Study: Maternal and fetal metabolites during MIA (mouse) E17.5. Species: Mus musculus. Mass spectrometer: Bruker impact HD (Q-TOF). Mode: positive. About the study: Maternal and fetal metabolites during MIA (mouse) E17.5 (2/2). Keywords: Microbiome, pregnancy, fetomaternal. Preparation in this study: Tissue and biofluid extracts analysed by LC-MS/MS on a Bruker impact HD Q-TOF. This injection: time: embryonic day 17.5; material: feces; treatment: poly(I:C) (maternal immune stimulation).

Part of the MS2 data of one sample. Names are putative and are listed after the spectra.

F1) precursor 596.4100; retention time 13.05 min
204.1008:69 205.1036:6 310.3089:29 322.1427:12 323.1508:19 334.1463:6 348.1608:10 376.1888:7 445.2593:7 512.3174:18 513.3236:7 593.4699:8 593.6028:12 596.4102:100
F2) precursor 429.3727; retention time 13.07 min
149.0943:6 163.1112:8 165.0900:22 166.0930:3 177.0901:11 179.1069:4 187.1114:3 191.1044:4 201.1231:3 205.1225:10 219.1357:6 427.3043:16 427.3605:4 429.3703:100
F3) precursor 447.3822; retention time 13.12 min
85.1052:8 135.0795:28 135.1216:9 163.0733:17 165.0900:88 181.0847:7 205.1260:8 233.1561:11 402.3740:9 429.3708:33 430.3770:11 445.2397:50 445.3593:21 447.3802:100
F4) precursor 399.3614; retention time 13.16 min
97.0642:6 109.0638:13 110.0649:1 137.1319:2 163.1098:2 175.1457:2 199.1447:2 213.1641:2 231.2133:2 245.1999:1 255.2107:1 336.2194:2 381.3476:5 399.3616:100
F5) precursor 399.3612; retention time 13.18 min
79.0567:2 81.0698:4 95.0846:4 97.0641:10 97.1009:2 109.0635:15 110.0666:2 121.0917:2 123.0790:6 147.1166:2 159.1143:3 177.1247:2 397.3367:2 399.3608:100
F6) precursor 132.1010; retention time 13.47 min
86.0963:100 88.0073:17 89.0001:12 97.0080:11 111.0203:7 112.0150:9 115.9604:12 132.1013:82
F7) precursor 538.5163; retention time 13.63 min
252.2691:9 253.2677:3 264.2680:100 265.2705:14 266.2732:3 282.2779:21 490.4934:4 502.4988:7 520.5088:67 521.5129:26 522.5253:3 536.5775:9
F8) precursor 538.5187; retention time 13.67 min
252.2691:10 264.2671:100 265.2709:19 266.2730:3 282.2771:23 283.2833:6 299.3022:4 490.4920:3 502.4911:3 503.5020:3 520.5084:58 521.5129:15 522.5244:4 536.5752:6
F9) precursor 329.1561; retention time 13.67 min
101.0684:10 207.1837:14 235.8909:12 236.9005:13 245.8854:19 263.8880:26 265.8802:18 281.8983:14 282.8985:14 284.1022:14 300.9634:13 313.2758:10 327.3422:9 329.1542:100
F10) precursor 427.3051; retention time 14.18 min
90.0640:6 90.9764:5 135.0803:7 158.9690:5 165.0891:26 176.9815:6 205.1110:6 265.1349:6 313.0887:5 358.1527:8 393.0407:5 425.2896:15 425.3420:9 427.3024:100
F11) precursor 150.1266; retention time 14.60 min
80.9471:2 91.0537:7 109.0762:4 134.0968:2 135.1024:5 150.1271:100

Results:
F1 (596.4100): No annotation.
F2 (429.3727): Ion formula C29H49O2+; adduct and structure open. Class: Prenol lipids. Possibly formed in the source.
Annotated peaks: 149.0943 C10H13O+ | 163.1112 C11H15O+ | 165.0900 C10H13O2+ | 177.0901 C11H13O2+ | 187.1114 C13H15O+ | 191.1044 C12H15O2+ | 205.1225 C13H17O2+ | 219.1357 C14H19O2+ | 429.3703 precursor
F3 (447.3822): Likely formula C29H50O3 ([M+H]+, ion C29H51O3+). Class: Prenol lipids.
Possible structures for C29H50O3 [M+H]+ (probability): Tocopherylquinone, CC1=C(C)C(=O)C(CCC(C)(O)CCCC(C)CCCC(C)CCCC(C)C)=C(C)C1=O (0.49) | CC1=C(C)C2(O)OC(C)(CCCC(C)CCCC(C)CCCC(C)C)CCC2=C(C)C1=O (0.08) | Cc1c(O)c(C)c2c(c1CO)OC(C)(CCCC(C)CCCC(C)CCCC(C)C)CC2 (0.07) | CC1=C(C)C(=O)C2(CCC(C)CCCC(C)CCCC(C)CCCC(C)C)OC2(C)C1=O (0.04) | CC1=C(C)C2=C(CCC(C)(CCCC(C)CCCC(C)CCCC(C)C)O2)C(C)(O)C1=O (0.03) | something else (0.29)
Annotated peaks: 135.0795 C9H11O+ | 163.0733 C10H11O2+ | 165.0900 C10H13O2+ | 181.0847 C10H13O3+ | 429.3708 C29H49O2+ (H2O lost) | 447.3802 precursor
F4 (399.3614): Ion formula C28H47O+; adduct and structure open. Class: Steroids and steroid derivatives.
Annotated peaks: 97.0642 C6H9O+ | 109.0638 C7H9O+ | 137.1319 C10H17+ | 163.1098 C11H15O+ | 255.2107 C19H27+ (C9H20O lost) | 381.3476 C28H45+ (H2O lost) | 399.3616 precursor
F5 (399.3612): Ion formula C28H47O+; adduct and structure open. Class: Steroids and steroid derivatives.
Possible structures for C28H46O [M+H]+ (probability): CCC(C)CCCC(C)C1CCC2C3CCC4=CC(=O)CCC4(C)C3CCC12C (0.20) | campest-4-en-3-one, CC(C)C(C)CCC(C)C1CCC2C3CCC4=CC(=O)CCC4(C)C3CCC12C (0.13) | CC(C)CCCC(C)C1CCC2C3C(C)CC4=CC(=O)CCC4(C)C3CCC12C (0.05) | CCC(CCCC(C)C)C1CCC2C3CCC4=CC(=O)CCC4(C)C3CCC12C (0.05) | something else (0.57)
Annotated peaks: 81.0698 C6H9+ | 95.0846 C7H11+ | 97.0641 C6H9O+ | 97.1009 C7H13+ | 109.0635 C7H9O+ | 123.0790 C8H11O+ | 147.1166 C11H15+ | 399.3608 precursor
F6 (132.1010): Likely formula C6H13NO2 ([M+H]+, ion C6H14NO2+). Class: Carboxylic acids and derivatives. (p = 0.98).
Possible structures for C6H13NO2 [M+H]+ (probability): Leucine, CC(C)CC(N)C(=O)O (0.07) | Isoleucine, CCC(C)C(N)C(=O)O (0.06) | Norleucine, CCCCC(N)C(=O)O (0.04) | something else (0.83)
Annotated peaks: 86.0963 C5H12N+ (CH2O2 lost) | 132.1013 precursor
F7 (538.5163): Cer 18:1;O2/16:0, C34H67NO3, [M+H]+; ceramide by its class-specific fragments.
Annotated peaks: 264.2680 C18H34N+ | 282.2779 C18H36NO+ | 502.4988 C34H64NO+ (2 H2O lost) | 520.5088 C34H66NO2+ (H2O lost)
F8 (538.5187): [M+H]+ of Cer 18:1;O2/16:0, C34H67NO3 (rule-based lipid annotation).
Annotated peaks: 264.2671 C18H34N+ | 282.2771 C18H36NO+ | 520.5084 C34H66NO2+ (H2O lost)
F9 (329.1561): Unknown.
F10 (427.3051): Unknown.
F11 (150.1266): Ion formula C10H16N+; adduct and structure open.
Possible structures for C10H16N [M]+ (probability): N,N,N,3-tetramethylanilinium, Cc1cccc([N+](C)(C)C)c1 (0.18) | trimethyl-(2-methylphenyl)azanium, Cc1ccccc1[N+](C)(C)C (0.06) | trimethyl-(4-methylphenyl)azanium, Cc1ccc([N+](C)(C)C)cc1 (0.06) | something else (0.70)
Annotated peaks: 91.0537 C7H7+ (C3H9N lost) | 134.0968 C9H12N+ (CH4 lost) | 135.1024 C9H13N+• | 150.1271 precursor
